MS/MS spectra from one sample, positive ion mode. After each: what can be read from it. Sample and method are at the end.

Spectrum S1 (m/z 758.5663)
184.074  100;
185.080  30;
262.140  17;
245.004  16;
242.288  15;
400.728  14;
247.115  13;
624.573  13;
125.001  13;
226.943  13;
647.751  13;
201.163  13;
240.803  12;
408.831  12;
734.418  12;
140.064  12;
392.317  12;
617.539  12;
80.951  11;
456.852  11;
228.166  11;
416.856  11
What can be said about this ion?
[M+H]+ of PC 34:2, C42H80NO8P (rule-based lipid annotation). Retention 13.3 min.

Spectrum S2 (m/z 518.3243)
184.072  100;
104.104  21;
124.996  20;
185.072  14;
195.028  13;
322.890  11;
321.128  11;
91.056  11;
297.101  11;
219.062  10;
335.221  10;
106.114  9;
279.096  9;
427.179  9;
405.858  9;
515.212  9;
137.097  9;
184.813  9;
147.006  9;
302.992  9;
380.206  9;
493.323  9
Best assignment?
Composition C26H49NO7P+; not identified further. Retention 6.3 min.

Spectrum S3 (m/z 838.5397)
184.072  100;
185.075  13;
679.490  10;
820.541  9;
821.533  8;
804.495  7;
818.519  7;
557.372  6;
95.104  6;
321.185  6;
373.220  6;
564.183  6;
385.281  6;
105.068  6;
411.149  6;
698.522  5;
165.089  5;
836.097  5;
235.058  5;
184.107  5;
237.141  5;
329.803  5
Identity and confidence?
The ion is best explained as C49H77NO8P+. Retention 8.5 min.

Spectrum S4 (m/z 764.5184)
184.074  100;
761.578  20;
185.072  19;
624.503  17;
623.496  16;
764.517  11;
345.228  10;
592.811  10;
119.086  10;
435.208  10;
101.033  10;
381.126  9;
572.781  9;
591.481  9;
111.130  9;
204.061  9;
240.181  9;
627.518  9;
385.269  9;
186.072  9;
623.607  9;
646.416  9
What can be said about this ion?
Level 4: C43H75NO8P+. Retention 9.5 min.

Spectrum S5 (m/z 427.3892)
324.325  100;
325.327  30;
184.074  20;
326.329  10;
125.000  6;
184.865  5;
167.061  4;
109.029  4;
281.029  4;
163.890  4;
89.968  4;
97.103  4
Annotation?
Ion C25H51N2O3+, likely [M+H]+ of C25H50N2O3; structure open. Retention 7.4 min.
Structure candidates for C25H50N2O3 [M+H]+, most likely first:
  carboxymethyl-dimethyl-[3-(octadecanoylamino)propyl]azanium, CCCCCCCCCCCCCCCCCC(=O)NCCC[N+](C)(C)CC(=O)[O-] (0.45)
  CC(C)CCCCCCCCCCCCCCC(=O)NCCC[N+](C)(C)CC(=O)[O-] (0.08)
  none of these (0.47)

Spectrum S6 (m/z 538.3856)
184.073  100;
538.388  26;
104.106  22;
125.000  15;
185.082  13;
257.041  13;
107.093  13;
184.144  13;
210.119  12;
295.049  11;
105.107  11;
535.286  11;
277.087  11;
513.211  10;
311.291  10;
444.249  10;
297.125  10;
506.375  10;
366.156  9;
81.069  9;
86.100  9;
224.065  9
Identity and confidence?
Fragments are those of a lysophosphatidylcholine. Mass fits LPC 19:0, C27H56NO7P, as [M+H]+. Retention 7.8 min.

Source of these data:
Species: Mus musculus
Mass spectrometer: maXis
Sex: female
Method: extraction ethanol-water (9:1); C18 positive ESI
Health: healthy
Extract: ethanol-water (9:1)
Genotype: germ free
Data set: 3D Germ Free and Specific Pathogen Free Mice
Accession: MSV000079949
